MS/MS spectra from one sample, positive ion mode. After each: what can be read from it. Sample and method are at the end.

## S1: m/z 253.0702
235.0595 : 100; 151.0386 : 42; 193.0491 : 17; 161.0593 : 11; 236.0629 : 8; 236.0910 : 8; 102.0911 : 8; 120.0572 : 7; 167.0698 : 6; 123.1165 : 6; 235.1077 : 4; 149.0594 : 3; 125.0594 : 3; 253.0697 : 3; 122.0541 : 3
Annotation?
Fragments: 235.0595 C12H11O5+, 193.0491 C10H9O4+, 167.0698 C9H11O3+, 161.0593 C10H9O2+, 151.0386 C8H7O3+. Likely formula C12H12O6 ([M+H]+, ion C12H13O6+). It comes off at 2.8 min.
Chance of each structure for C12H12O6 [M+H]+: Cc1cc(O)cc2c1C(=O)CC(O)(CC(=O)O)O2 (in silico) (10%) | 5-(2,4-dihydroxy-6-methylphenyl)-3,5-dioxopentanoic acid, Cc1cc(O)cc(O)c1C(=O)CC(=O)CC(=O)O (6%) | CC1(O)CC(=O)c2c(CC(=O)O)cc(O)cc2O1 (in silico) (6%) | something else (78%)

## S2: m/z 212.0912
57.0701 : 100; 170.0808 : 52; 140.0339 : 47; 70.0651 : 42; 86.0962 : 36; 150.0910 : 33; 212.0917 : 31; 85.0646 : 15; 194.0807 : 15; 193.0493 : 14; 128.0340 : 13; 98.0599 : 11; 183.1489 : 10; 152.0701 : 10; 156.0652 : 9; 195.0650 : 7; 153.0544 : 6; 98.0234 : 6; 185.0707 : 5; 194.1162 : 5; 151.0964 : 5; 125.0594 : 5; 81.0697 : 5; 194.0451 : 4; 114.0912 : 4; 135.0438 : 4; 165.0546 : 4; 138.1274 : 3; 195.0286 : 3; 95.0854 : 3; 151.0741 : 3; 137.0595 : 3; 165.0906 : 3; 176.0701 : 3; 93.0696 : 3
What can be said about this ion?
Fragment formulas: 170.0808 C8H12NO3+, 140.0339 C6H6NO3+, 57.0701 C4H9+. Ion formula C10H14NO4+; adduct and structure open. It comes off at 2.8 min.

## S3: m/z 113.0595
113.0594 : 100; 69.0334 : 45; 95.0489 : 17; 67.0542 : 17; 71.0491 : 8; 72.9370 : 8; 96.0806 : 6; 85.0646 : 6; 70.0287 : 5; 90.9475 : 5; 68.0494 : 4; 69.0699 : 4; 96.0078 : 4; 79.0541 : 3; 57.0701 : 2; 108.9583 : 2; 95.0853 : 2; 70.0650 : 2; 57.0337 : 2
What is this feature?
Assigned ions: 95.0489 C6H7O+, 71.0491 C4H7O+, 69.0334 C4H5O+, 67.0542 C5H7+. Ion formula C6H9O2+; adduct and structure open. It comes off at 2.9 min.
Chance of each structure for C6H10O3 [M+H-H2O]+: (Hydroxyethyl)methacrylate, C=C(C)C(=O)OCCO (14%) | something else (86%)

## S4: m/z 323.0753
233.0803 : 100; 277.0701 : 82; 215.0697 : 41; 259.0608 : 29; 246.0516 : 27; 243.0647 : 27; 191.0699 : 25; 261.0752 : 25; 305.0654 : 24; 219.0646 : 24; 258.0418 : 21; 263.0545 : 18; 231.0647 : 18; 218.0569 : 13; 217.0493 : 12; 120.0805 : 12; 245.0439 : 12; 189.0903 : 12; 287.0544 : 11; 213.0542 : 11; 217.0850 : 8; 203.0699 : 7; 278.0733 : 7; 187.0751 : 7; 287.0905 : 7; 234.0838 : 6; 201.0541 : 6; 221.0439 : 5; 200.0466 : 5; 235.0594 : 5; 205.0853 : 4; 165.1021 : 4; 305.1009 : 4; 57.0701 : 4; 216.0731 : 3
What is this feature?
Main product ions: 277.0701 C14H13O6+, 233.0803 C13H13O4+. Level 4: C15H14O8 | [M+H]+. It comes off at 2.9 min.

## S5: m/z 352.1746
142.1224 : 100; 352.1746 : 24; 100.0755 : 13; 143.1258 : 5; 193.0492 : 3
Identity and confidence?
Fragment formulas: 142.1224 C8H16NO+, 100.0755 C5H10NO+. Ion formula probably C18H26NO6+. It comes off at 2.9 min.

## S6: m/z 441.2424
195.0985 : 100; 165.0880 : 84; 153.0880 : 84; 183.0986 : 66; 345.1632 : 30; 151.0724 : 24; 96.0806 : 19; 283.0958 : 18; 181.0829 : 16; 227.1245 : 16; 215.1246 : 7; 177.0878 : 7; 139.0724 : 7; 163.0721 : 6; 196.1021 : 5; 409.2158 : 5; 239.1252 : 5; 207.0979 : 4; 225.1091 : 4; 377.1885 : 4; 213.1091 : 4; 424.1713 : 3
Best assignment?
No annotation. It comes off at 2.9 min.

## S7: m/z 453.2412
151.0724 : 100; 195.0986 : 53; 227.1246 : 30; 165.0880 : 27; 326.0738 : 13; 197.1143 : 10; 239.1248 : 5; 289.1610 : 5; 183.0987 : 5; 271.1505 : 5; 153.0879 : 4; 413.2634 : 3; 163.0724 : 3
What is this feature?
Unknown. It comes off at 2.9 min.

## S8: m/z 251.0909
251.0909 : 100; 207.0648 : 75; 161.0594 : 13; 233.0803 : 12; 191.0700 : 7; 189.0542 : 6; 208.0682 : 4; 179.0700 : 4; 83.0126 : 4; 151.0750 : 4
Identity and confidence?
Fragments: 233.0803 C13H13O4+, 207.0648 C11H11O4+, 191.0700 C11H11O3+, 189.0542 C11H9O3+, 179.0700 C10H11O3+, 161.0594 C10H9O2+. Likely formula C13H14O5 ([M+H]+, ion C13H15O5+). It comes off at 2.9 min.

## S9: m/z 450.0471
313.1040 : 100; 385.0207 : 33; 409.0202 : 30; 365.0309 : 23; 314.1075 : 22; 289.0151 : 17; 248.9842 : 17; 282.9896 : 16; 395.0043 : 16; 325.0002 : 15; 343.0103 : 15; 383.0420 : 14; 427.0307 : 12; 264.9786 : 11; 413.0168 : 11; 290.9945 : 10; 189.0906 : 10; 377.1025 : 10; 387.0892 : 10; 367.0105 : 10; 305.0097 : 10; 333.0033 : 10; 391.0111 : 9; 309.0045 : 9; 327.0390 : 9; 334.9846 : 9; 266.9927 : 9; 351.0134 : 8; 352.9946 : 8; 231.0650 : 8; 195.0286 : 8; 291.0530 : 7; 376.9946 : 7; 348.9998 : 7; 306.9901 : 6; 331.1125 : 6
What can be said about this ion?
Unassigned. It comes off at 2.9 min.

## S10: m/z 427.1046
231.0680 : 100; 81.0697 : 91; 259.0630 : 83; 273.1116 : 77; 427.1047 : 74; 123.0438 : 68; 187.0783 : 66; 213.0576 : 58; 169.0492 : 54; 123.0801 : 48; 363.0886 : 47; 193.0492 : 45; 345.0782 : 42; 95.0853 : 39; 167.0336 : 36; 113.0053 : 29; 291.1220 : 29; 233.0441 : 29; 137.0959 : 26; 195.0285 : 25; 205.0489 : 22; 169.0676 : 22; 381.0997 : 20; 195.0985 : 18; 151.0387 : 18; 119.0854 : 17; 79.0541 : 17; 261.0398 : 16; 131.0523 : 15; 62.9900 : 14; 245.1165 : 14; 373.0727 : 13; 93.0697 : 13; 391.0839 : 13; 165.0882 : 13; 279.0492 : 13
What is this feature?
Peaks explained: 259.0630 C11H15O5S+, 231.0680 C10H15O4S+, 81.0697 C6H9+. Likely formula C19H22O9S ([M+H]+, ion C19H23O9S+). It comes off at 3.0 min.
Chance of each structure for C19H22O9S [M+H]+: Cyclosulfoxicurvularin, CC1CCCC2C(C(=O)c3c(O)cc(O)cc3CC(=O)O1)C(O)(C(=O)O)C[S+]2[O-] (15%) | something else (85%)

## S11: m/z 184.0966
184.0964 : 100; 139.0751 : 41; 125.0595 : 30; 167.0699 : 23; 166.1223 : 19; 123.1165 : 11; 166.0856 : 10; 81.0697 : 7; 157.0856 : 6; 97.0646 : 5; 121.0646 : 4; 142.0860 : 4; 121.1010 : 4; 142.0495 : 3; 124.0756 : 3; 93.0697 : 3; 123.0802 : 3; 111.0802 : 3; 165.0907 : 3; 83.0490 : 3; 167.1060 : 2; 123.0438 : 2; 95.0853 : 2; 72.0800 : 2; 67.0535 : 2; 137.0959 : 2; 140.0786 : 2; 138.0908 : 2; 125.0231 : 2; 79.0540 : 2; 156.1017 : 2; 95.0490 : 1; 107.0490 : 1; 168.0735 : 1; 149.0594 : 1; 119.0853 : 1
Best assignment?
Assigned ions: 167.0699 C9H11O3+, 166.0856 C9H12NO2+, 139.0751 C8H11O2+, 125.0595 C7H9O2+. Likely formula C9H13NO3 ([M+H]+, ion C9H14NO3+). It comes off at 3.0 min.
Chance of each structure for C9H13NO3 [M+H]+: 3-Aipta, CC(=O)C1=C(O)C(C(C)C)NC1=O (20%) | something else (80%)

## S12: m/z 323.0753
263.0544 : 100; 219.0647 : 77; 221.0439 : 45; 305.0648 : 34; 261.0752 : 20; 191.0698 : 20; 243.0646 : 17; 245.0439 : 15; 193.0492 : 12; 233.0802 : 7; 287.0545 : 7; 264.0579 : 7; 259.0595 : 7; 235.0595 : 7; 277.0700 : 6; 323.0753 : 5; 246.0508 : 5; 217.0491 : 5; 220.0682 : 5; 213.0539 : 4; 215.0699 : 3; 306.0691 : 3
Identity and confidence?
Peaks explained: 305.0648 C15H13O7+, 263.0544 C13H11O6+, 221.0439 C11H9O5+, 219.0647 C12H11O4+. Likely formula C15H14O8 ([M+H]+, ion C15H15O8+). It comes off at 3.0 min.
Chance of each structure for C15H14O8 [M+H]+: COc1cc(O)c(C(=O)O)c(C2=CC(=O)OC2(C)CC(=O)O)c1 (16%) | COc1cc(O)c2c(c1)C1(CC(=O)OC1(C)CC(=O)O)OC2=O (4%) | COc1cc(O)c2c(c1)C1(CC(=O)O)OC(=O)CC1(C)OC2=O (4%) | something else (76%)

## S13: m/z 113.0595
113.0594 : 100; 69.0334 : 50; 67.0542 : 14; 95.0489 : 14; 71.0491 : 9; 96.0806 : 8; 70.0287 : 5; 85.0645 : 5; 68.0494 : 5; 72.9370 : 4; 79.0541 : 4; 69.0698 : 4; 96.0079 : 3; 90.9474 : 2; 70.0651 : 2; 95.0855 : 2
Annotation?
Peaks explained: 69.0334 C4H5O+, 67.0542 C5H7+. Ion formula C6H9O2+; adduct and structure open. May be an in-source fragment. It comes off at 3.0 min.

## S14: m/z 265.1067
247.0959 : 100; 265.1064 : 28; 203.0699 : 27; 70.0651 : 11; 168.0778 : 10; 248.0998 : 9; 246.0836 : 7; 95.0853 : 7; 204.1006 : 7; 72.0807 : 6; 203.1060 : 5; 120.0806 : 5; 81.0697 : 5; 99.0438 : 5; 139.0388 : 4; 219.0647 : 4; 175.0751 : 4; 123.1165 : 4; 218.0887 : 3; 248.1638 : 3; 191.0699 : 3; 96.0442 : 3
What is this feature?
Main product ions: 247.0959 C14H15O4+, 203.0699 C12H11O3+, 95.0853 C7H11+. Level 4: C14H16O5 | [M+H]+. It comes off at 3.1 min.

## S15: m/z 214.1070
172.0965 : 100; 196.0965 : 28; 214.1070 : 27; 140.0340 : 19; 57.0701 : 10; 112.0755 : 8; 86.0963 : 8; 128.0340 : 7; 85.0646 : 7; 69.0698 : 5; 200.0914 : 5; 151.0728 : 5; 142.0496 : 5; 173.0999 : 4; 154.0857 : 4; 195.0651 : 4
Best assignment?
Main product ions: 196.0965 C10H14NO3+, 172.0965 C8H14NO3+, 140.0340 C6H6NO3+. Likely formula C10H15NO4 ([M+H]+, ion C10H16NO4+). It comes off at 3.1 min.

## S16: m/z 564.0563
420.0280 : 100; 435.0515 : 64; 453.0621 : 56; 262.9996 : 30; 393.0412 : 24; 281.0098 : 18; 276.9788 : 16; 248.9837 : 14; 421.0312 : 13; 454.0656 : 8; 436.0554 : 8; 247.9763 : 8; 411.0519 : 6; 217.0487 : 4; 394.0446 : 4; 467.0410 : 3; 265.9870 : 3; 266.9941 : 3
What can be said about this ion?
Unassigned. It comes off at 3.1 min.

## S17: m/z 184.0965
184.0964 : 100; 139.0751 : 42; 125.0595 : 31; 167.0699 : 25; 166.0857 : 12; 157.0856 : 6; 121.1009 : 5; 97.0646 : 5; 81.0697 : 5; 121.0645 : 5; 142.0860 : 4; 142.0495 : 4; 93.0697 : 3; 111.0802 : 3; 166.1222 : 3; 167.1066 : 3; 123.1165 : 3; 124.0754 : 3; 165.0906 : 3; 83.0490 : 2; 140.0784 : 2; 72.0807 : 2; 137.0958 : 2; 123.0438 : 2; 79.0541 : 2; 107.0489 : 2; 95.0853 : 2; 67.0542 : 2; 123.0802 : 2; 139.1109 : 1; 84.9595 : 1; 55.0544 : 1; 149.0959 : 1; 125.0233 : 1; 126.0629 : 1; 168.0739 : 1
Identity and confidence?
Main product ions: 167.0699 C9H11O3+, 139.0751 C8H11O2+, 125.0595 C7H9O2+. Ion formula C9H14NO3+; adduct and structure open. It comes off at 3.2 min.

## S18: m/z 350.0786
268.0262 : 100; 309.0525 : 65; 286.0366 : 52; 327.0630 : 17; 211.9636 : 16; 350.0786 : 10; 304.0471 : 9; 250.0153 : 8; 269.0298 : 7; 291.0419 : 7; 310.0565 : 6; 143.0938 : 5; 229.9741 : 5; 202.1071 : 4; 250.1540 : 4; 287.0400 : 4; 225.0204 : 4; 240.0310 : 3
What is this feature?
Not annotated. It comes off at 3.2 min.

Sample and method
Sample origin: Alternaria
MS platform: Q Exactive
Preparation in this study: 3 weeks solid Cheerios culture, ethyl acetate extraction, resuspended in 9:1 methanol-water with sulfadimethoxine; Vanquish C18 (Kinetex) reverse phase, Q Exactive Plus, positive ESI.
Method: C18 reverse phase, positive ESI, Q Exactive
Time: 3 weeks
Extract: ethyl acetate
Material: fungal culture extract
Dataset: Chemical and Genetic Fungal Diversity
Repository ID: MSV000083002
